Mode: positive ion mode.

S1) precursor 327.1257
strong (>30%): 70.0654 [C4H8N+] 89.0597 229.1546 257.1197 [C19H15N+•] 280.0886 [C18H15ClN+] 292.0885 [C19H15ClN+] 309.1151 [C19H18ClN2+] 327.1256 [precursor]
medium (5-30%): 72.0810 [C4H10N+] 133.0861 258.1233 275.1303 281.0920 282.0854 298.0991 [C18H17ClNO+] 310.0990 [C19H17ClNO+] 310.1184 311.1132
Assignment: Likely formula C19H19ClN2O ([M+H]+, ion C19H20ClN2O+). Class: Benzazepines. (p = 0.93). Observed at 2.3 min.
Candidates for C19H19ClN2O [M+H]+, with the chance of each: OC1Cc2cccnc2C(=C2CCNCC2)c2ccc(Cl)cc21 8%; OC1Cc2cc(Cl)ccc2C(=C2CCNCC2)c2ncccc21 7%; not listed 85%

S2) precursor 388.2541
strong (>30%): 86.0965 89.0597 [C4H9O2+] 133.0861 [C6H13O3+]
medium (5-30%): 70.0654 72.0810 84.0445 84.0809 116.0709 143.1181 159.0920 177.1121 [C8H17O4+] 203.1028 204.0635 225.1214 231.1700 371.2276 [C16H35O9+]
weak (<5%): 136.0758 206.0662 [C7H12NO6+]
Assignment: The ion is C16H38NO9+. (p = 0.99). Observed at 2.3 min.

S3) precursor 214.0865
strong (>30%): 154.0652 [C11H8N+] 168.0808 [C12H10N+]
medium (5-30%): 70.0654 86.0965 105.0700 [C8H9+] 169.0832 172.0756 [C11H10NO+] 196.0758 [C13H10NO+] 214.0864 [precursor]
weak (<5%): 88.0757 114.0663 140.0708 145.1337 155.0688 163.0589 168.1022 170.0964
Assignment: The ion is C13H12NO2+. (p = 1.00). Observed at 2.3 min.

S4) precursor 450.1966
strong (>30%): 70.0654 85.0285 [C4H5O2+] 91.0389 [C3H7O3+] 97.0284 [C5H5O2+] 127.0391 [C6H7O3+] 144.1384 145.0497 [C6H9O4+] 163.0600 [C6H11O5+]
medium (5-30%): 61.0288 [C2H5O2+] 72.0810 73.0287 [C3H5O2+] 86.0965 145.0650 [C10H9O+] 155.0387 159.0805 [C11H11O+] 175.0755 [C11H11O2+] 205.0210 [C6H7NO7+•] 215.1392
Assignment: The ion is C19H32NO11+. (p = 1.00). Observed at 2.3 min.

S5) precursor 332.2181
strong (>30%): 70.0654 [C4H8N+] 72.0810 [C4H10N+] 74.0603 [C3H8NO+] 86.0965 [C5H12N+] 128.1071 [C7H14NO+] 173.1286 [C8H17N2O2+] 201.1237 [C9H17N2O3+] 233.1495 [C10H21N2O4+]
medium (5-30%): 120.0809 [C8H10N+] 132.1021 [C6H14NO2+] 138.0916 [C8H12NO+] 141.1025 [C7H13N2O+] 160.0756 [C10H10NO+] 169.0971 [C8H13N2O2+] 187.1079 [C8H15N2O3+] 187.1443 [C9H19N2O2+] 215.1390 [C10H19N2O3+] 263.1390
Assignment: Likely formula C15H29N3O5 ([M+H]+, ion C15H30N3O5+). (p = 0.99). Observed at 2.3 min.
Candidates for C15H29N3O5 [M+H]+, with the chance of each: Val-Thr-Leu, CC(C)CC(NC(=O)C(NC(=O)C(N)C(C)C)C(C)O)C(=O)O 13%; Val-Thr-Ile, CCC(C)C(NC(=O)C(NC(=O)C(N)C(C)C)C(C)O)C(=O)O 5%; not listed 82%

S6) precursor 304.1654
strong (>30%): 72.0810 [C4H10N+] 159.0916 [C10H11N2+] 188.0708 [C11H10NO2+] 205.0973 [C11H13N2O2+] 287.1387 [C16H19N2O3+]
medium (5-30%): 55.0547 [C4H7+] 70.0654 [C4H8N+] 112.0757 130.0653 [C9H8N+] 132.0809 [C9H10N+] 144.0808 [C10H10N+] 146.0603 [C9H8NO+] 160.0951 170.0600 [C11H8NO+] 189.0741 206.1008 288.1422 304.1655 [precursor]
Assignment: [M+H]+ of C16H21N3O3. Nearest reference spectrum Val-trp, CC(C)C(N)C(=O)NC(Cc1c[nH]c2ccccc12)C(=O)O; the fit is partial, so an isomer is as likely. Observed at 2.3 min.

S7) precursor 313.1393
strong (>30%): 208.0969 [C11H14NO3+] 210.1127 [C11H16NO3+] 236.0916 [C12H14NO4+] 253.1180 [C12H17N2O4+] 260.0916 [C14H14NO4+] 278.1021 [C14H16NO5+]
medium (5-30%): 70.0653 [C4H8N+] 72.0810 [C4H10N+] 84.0808 [C5H10N+] 86.0964 [C5H12N+] 164.1070 [C10H14NO+] 188.0708 [C11H10NO2+] 215.1392 [C10H19N2O3+] 235.1075 [C12H15N2O3+] 236.0156 237.0954 250.1074 [C13H16NO4+] 279.1052
Assignment: Best ion formula, uncertain: C14H21N2O6+. (p = 0.76). Observed at 2.3 min.

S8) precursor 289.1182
strong (>30%): 86.0964 [C5H12N+] 170.0964 [C12H12N+] 216.1018 [C13H14NO2+] 272.0913 [C15H14NO4+]
medium (5-30%): 70.0654 [C4H8N+] 72.0811 [C4H10N+] 84.0446 [C4H6NO+] 158.0812 [C7H12NO3+] 176.0918 180.0805 [C13H10N+] 188.0707 [C11H10NO2+] 210.0912 [C14H12NO+] 217.1055 226.0868 [C14H12NO2+] 227.0845 245.0951 273.0950 289.1175 [precursor]
Assignment: Likely formula C15H16N2O4 ([M+H]+, ion C15H17N2O4+). (p = 0.94). Observed at 2.3 min.
Candidates for C15H16N2O4 [M+H]+, with the chance of each: O=C(O)CCC1NC(C(=O)O)Cc2c1[nH]c1ccccc21 41%; O=C(O)CCC1(C(=O)O)NCCc2c1[nH]c1ccccc21 4%; not listed 55%

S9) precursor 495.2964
strong (>30%): 72.0810 [C4H10N+] 84.0808 [C5H10N+] 100.0756 [C5H10NO+] 112.1121 [C7H14N+] 155.1179 [C8H15N2O+] 495.2961 [precursor]
medium (5-30%): 56.0499 [C3H6N+] 70.0654 [C4H8N+] 98.0964 [C6H12N+] 129.1387 [C7H17N2+] 136.0758 [C8H10NO+] 166.0862 [C9H12NO2+] 183.1132 [C9H15N2O2+] 188.1758 [C9H22N3O+] 213.0911 [C14H13O2+] 225.0908 [C15H13O2+] 277.1178 [C14H17N2O4+] 466.2693 [C27H36N3O4+]
Assignment: Likely formula C28H38N4O4 ([M+H]+, ion C28H39N4O4+). Class: Macrolactams. (p = 0.92). Observed at 2.4 min.
Candidates for C28H38N4O4 [M+H]+, with the chance of each: O=C1CC2NCCCNCCCCN(CCCN1)C(=O)CCc1ccc(O)c(c1)Oc1ccc2cc1 (in silico) 17%; O=C1CC2NCCCNCCCCN(CCCN1)C(=O)C(Cc1ccc(O)cc1)c1cc2ccc1O (in silico) 3%; not listed 80%

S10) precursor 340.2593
strong (>30%): 96.0807 [C6H10N+] 114.0914 [C6H12NO+] 209.1649 [C12H21N2O+] 322.2487 [C18H32N3O2+] 340.2592 [precursor]
medium (5-30%): 69.0702 [C5H9+] 86.0964 [C5H12N+] 113.1073 [C6H13N2+] 116.0707 [C5H10NO2+] 180.0656 [C9H10NO3+] 198.0764 210.1683 226.1913 [C12H24N3O+] 227.1752 [C12H23N2O2+] 323.2520
weak (<5%): 70.0654 84.0808 228.1783
Assignment: Best ion formula, uncertain: C18H34N3O3+. (p = 0.87). Observed at 2.4 min.
Candidates for C18H33N3O3 [M+H]+, with the chance of each: O=C1CCCCCNC(=O)CCCCCNC(=O)CCCCCN1 38%; not listed 62%

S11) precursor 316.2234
strong (>30%): 86.0965 [C5H12N+] 157.1335 [C8H17N2O+]
medium (5-30%): 123.0442 [C7H7O2+] 132.1021 [C6H14NO2+] 158.1368 185.1287 [C9H17N2O2+]
weak (<5%): 70.0654 [C4H8N+] 87.0998 175.0755
Assignment: Likely formula C15H29N3O4 ([M+H]+, ion C15H30N3O4+). (p = 0.99). Observed at 2.5 min.
Candidates for C15H29N3O4 [M+H]+, with the chance of each: Ala-Ile-Ile, CCC(C)C(NC(=O)C(NC(=O)C(C)N)C(C)CC)C(=O)O 8%; Ala-Ile-Leu, CCC(C)C(NC(=O)C(C)N)C(=O)NC(CC(C)C)C(=O)O 6%; Ala-Leu-Ile, CCC(C)C(NC(=O)C(CC(C)C)NC(=O)C(C)N)C(=O)O 5%; Ala-Leu-Leu, CC(C)CC(NC(=O)C(CC(C)C)NC(=O)C(C)N)C(=O)O 3%; not listed 78%

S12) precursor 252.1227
strong (>30%): 136.0759 [C8H10NO+ tyrosine immonium] 165.0546 [C9H9O3+ (piece *C(Cc1ccc(O)cc1)C(=O)O)] 182.0814 [C9H12NO3+ (piece *NC(Cc1ccc(O)cc1)C(=O)O)]
medium (5-30%): 71.0494 [C4H7O+ (piece *C(=O)CCC)] 119.0492 [C8H7O+] 123.0441 [C7H7O2+] 137.0792 147.0441 [C9H7O2+] 183.0847 206.1178 [C12H16NO2+]
weak (<5%): 86.0965 166.0580 210.1104
Assignment: Neutral formula C13H17NO4 ([M+H]+); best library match Tyr-C4:0, SMILES CCCC(=O)NC(Cc1ccc(O)cc1)C(=O)O. Observed at 2.5 min.

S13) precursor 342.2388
strong (>30%): 70.0654 [C4H8N+] 229.1546 [C11H21N2O3+]
medium (5-30%): 86.0965 [C5H12N+] 180.0656 183.1495 [C10H19N2O+] 198.0763 199.1807 211.1443 [C11H19N2O2+] 230.1582 296.0834 307.0711 308.0648 324.0977 325.0912 342.2387 [precursor]
weak (<5%): 71.0687 181.0688 296.0649
Assignment: [M+H]+ of C17H31N3O4. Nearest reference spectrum diprotin A, CCC(C)C(N)C(=O)N1CCCC1C(=O)NC(C(=O)O)C(C)CC; the fit is partial, so an isomer is as likely. Observed at 2.6 min.

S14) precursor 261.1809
strong (>30%): 74.0602 [C3H8NO+] 86.0965 [C5H12N+] 121.1013 [C9H13+] 160.1332 [C8H18NO2+] 187.1443 [C9H19N2O2+]
medium (5-30%): 84.0444 [C4H6NO+] 119.0857 [C9H11+] 161.1366 163.1116 [C11H15O+] 165.0911 [C10H13O2+] 179.1068 [C11H15O2+] 180.1102 181.1224 [C11H17O2+] 191.1069 227.1277 239.0000 256.0028 261.1807 [precursor]
Assignment: C12H25N2O4+ fits the precursor and fragments; [M+H]+ of C12H24N2O4. Structure not assigned. Observed at 2.6 min.

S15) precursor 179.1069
strong (>30%): 119.0857 [C9H11+]
medium (5-30%): 91.0542 [C7H7+] 105.0698 [C8H9+] 107.0858 [C8H11+] 111.9685 117.0699 [C9H9+] 120.0891 121.1013 [C9H13+] 123.0806 [C8H11O+] 133.1014 [C10H13+] 134.0603 137.0963 [C9H13O+] 161.0960 [C11H13O+] 162.0549 179.1067 [precursor]
weak (<5%): 114.0373 132.0807 152.0707
Assignment: The ion is C11H15O2+. (p = 1.00) Possibly an in-source product of S14. Observed at 2.7 min.

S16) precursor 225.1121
strong (>30%): 119.0857 [C9H11+] 121.1013 [C9H13+] 161.0961 [C11H13O+] 165.0911 [C10H13O2+] 179.1068 [C11H15O2+] 194.1181
medium (5-30%): 91.0542 [C7H7+] 107.0856 [C8H11+] 114.0373 126.0915 133.1014 [C10H13+] 137.0964 [C9H13O+] 145.1014 [C11H13+] 149.0962 [C10H13O+] 163.1117 [C11H15O+] 166.1228 167.1067 [C10H15O2+] 191.1069
Assignment: The ion is C12H17O4+. (p = 1.00). Observed at 2.7 min.

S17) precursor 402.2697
strong (>30%): 59.0496 [C3H7O+] 86.0965 89.0597 [C4H9O2+] 103.0754 [C5H11O2+] 133.0861 [C6H13O3+] 147.1017 [C7H15O3+]
medium (5-30%): 70.0654 72.0811 84.0808 143.1183 187.1442 188.0691 238.0387 255.1316 343.1175 345.1126 358.1742 385.2427 [C17H37O9+]
Assignment: The ion is C17H40NO9+. (p = 1.00). Observed at 2.7 min.

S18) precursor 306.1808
strong (>30%): 306.1812 [precursor]
medium (5-30%): 102.0914 [C5H12NO+] 138.0916 [C8H12NO+] 149.0710 [C8H9N2O+] 164.0706 [C9H10NO2+] 167.0816 [C8H11N2O2+] 181.0972 [C9H13N2O2+] 193.1388 232.1205 [C13H16N2O2+•] 261.1232 [C14H17N2O3+] 261.1598 [C15H21N2O2+] 289.1547 [C16H21N2O3+]
weak (<5%): 126.0915 [C7H12NO+] 136.0761 [C8H10NO+] 169.0973 [C8H13N2O2+] 260.1162 [C14H16N2O3+•] 271.1433 [C16H19N2O2+] 290.1581
Assignment: Best ion formula, uncertain: C16H24N3O3+. (p = 0.59). Observed at 2.7 min.

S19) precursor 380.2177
strong (>30%): 86.0965 [C5H12N+] 187.1443 [C9H19N2O2+]
medium (5-30%): 70.0654 [C4H8N+] 74.0603 [C3H8NO+] 101.0710 [C4H9N2O+] 120.0808 [C8H10N+] 121.0649 [C8H9O+] 123.0442 [C7H7O2+] 142.1228 [C8H16NO+] 143.1181 [C7H15N2O+] 166.0863 [C9H12NO2+] 188.1479 215.1389 [C10H19N2O3+] 221.1282 [C12H17N2O2+] 267.1339 [C13H19N2O4+]
weak (<5%): 81.0337 [C5H5O+] 95.0491 [C6H7O+] 260.1279 [C15H18NO3+]
Assignment: Likely formula C19H29N3O5 ([M+H]+, ion C19H30N3O5+). (p = 0.96). Observed at 2.7 min.
Candidates for C19H29N3O5 [M+H]+, with the chance of each: Thr-Ile-Phe, CCC(C)C(NC(=O)C(N)C(C)O)C(=O)NC(Cc1ccccc1)C(=O)O 44%; Thr-Leu-Phe, CC(C)CC(NC(=O)C(N)C(C)O)C(=O)NC(Cc1ccccc1)C(=O)O 7%; not listed 49%

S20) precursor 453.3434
strong (>30%): 86.0600 [C4H8NO+] 96.0806 [C6H10N+] 98.0600 [C5H8NO+] 114.0915 [C6H12NO+] 209.1648 [C12H21N2O+] 322.2483 [C18H32N3O2+] 435.3327 [C24H43N4O3+] 453.3436 [precursor]
medium (5-30%): 70.0654 [C4H8N+] 84.0807 [C5H10N+] 86.0964 [C5H12N+] 91.8887 120.0809 [C8H10N+] 226.1917 [C12H24N3O+] 228.1596 [C12H22NO3+] 323.2521 436.3352 445.2809
Assignment: Best ion formula, uncertain: C24H45N4O4+. (p = 0.80). Observed at 2.7 min.

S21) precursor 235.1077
strong (>30%): 191.0817 [C10H11N2O2+] 217.0971 [C12H13N2O2+] 235.1076 [precursor]
medium (5-30%): 147.0919 [C9H11N2+] 189.1025 [C11H13N2O+] 192.0851 218.1006
weak (<5%): 113.0597 [C6H9O2+] 161.1073 [C10H13N2+] 173.0712 [C10H9N2O+]
Assignment: The ion is C12H15N2O3+. (p = 1.00). Observed at 2.8 min.

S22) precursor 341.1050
strong (>30%): 126.0915 [C7H12NO+] 306.0679 [C19H13ClNO+] 323.0945 [C19H16ClN2O+]
medium (5-30%): 55.0547 [C4H7+] 70.0654 [C4H8N+] 72.0810 [C4H10N+] 83.0856 [C6H11+] 86.0965 [C5H12N+] 127.0948 164.0706 [C9H10NO2+] 182.0815 278.0729 [C18H13ClN+] 294.0679 [C18H13ClNO+] 307.0713 308.0646 324.0978 325.0912 341.1050 [precursor]
Assignment: Likely formula C19H17ClN2O2 ([M+H]+, ion C19H18ClN2O2+). (p = 0.76). Observed at 2.8 min.

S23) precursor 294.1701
strong (>30%): 84.0808 [C5H10N+] 102.0914 [C5H12NO+] 294.1699 [precursor]
medium (5-30%): 149.0598 [C9H9O2+] 193.0862 [C11H13O3+]
weak (<5%): 103.0947 131.0494
Assignment: The ion is C16H24NO4+. (p = 1.00). Observed at 2.8 min.

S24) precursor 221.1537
strong (>30%): 69.0702 [C5H9+] 73.0651 [C4H9O+] 115.0755 [C6H11O2+] 119.0857 [C9H11+] 159.1168 [C12H15+]
medium (5-30%): 81.0700 [C6H9+] 93.0700 [C7H9+] 95.0856 [C7H11+] 97.0648 [C6H9O+] 105.0700 [C8H9+] 107.0856 [C8H11+] 120.0891 121.1013 [C9H13+] 133.1014 [C10H13+] 160.1202 161.1325 [C12H17+] 175.1483 [C13H19+] 203.1433 [C14H19O+]
Assignment: The ion is C14H21O2+. (p = 1.00). Observed at 2.8 min.

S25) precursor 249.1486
strong (>30%): 145.1013 [C11H13+] 163.1117 [C11H15O+] 189.1276 [C13H17O+] 203.1432 [C14H19O+] 231.1379 [C15H19O2+] 249.1485 [precursor]
medium (5-30%): 59.0495 [C3H7O+] 95.0855 [C7H11+] 105.0699 [C8H9+] 107.0856 [C8H11+] 119.0857 [C9H11+] 131.0858 [C10H11+] 161.1324 [C12H17+] 185.1327 [C14H17+] 186.0915 204.1023 221.1538 [C14H21O2+] 232.1415
Assignment: The ion is C15H21O3+. (p = 1.00). Observed at 2.8 min.

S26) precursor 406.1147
strong (>30%): 155.0386 [C5H7N4S+] 189.0265 [C5H9N4S2+]
medium (5-30%): 71.0606 [C3H7N2+] 86.0965 [C5H12N+] 113.0169 [C4H5N2S+] 120.0809 [C8H10N+] 138.0123 [C5H4N3S+] 139.1232 [C8H15N2+] 156.0420 259.0793 [C8H15N6S2+] 327.1419 [C13H23N6S2+] 406.1147 [precursor]
weak (<5%): 136.0760 190.0310 191.0222 218.0954 [C8H16N3O2S+] 242.0527 [C8H12N5S2+] 257.0889
Assignment: Ion C13H24N7O2S3+; neutral C13H23N7O2S3, RDBE 6; structure open. Observed at 2.8 min.

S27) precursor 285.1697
strong (>30%): 115.0755 [C6H11O2+] 119.0857 [C9H11+] 159.1168 [C12H15+] 203.1432 [C14H19O+]
medium (5-30%): 69.0702 [C5H9+] 73.0650 [C4H9O+] 97.0648 [C6H9O+] 116.0789 121.1013 [C9H13+] 160.1201 161.1323 [C12H17+] 163.1116 [C11H15O+] 175.1482 [C13H19+] 189.1276 [C13H17O+] 204.1464 221.1535 [C14H21O2+] 231.1379 [C15H19O2+] 249.1484 [C15H21O3+]
Assignment: The ion is C15H25O5+. (p = 0.99). Observed at 2.8 min.

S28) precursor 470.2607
strong (>30%): 84.0445 [C4H6NO+] 86.0965 [C5H12N+] 101.0710 [C4H9N2O+] 183.1131 [C9H15N2O2+] 242.1498 [C11H20N3O3+] 243.1340 [C11H19N2O4+] 339.1664 [C15H23N4O5+]
medium (5-30%): 70.0654 [C4H8N+] 72.0810 [C4H10N+] 91.8880 129.0663 [C5H9N2O2+] 132.1020 [C6H14NO2+] 197.1288 [C10H17N2O2+] 211.1079 [C10H15N2O3+] 228.1344 [C10H18N3O3+] 229.1548 [C11H21N2O3+] 260.1608 [C11H22N3O4+] 340.1699
Assignment: Likely formula C21H35N5O7 ([M+H]+, ion C21H36N5O7+). (p = 0.95). Observed at 2.8 min.

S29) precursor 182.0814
strong (>30%): 136.0759 [C8H10NO+] 164.0705 [C9H10NO2+]
medium (5-30%): 113.9638 131.9744 137.0792 141.9588 165.0739
weak (<5%): 72.9373 159.9691
Assignment: Likely formula C9H11NO3 ([M+H]+, ion C9H12NO3+). (p = 0.90). Observed at 2.9 min.

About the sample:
Sample origin: Homo sapiens
Mass spectrometer: Q Exactive
Preparation in this study: Stool extracts, untargeted LC-MS/MS on a Q Exactive, positive mode, 2 µL injection; samples run in two plates with blanks and QC mixes.
Method: positive mode, Q Exactive
Clinical group: schizophrenia
Material: stool
Project: Schizophrenia and aging study
Keywords: Metabolomics, Stool, LC/MS
MassIVE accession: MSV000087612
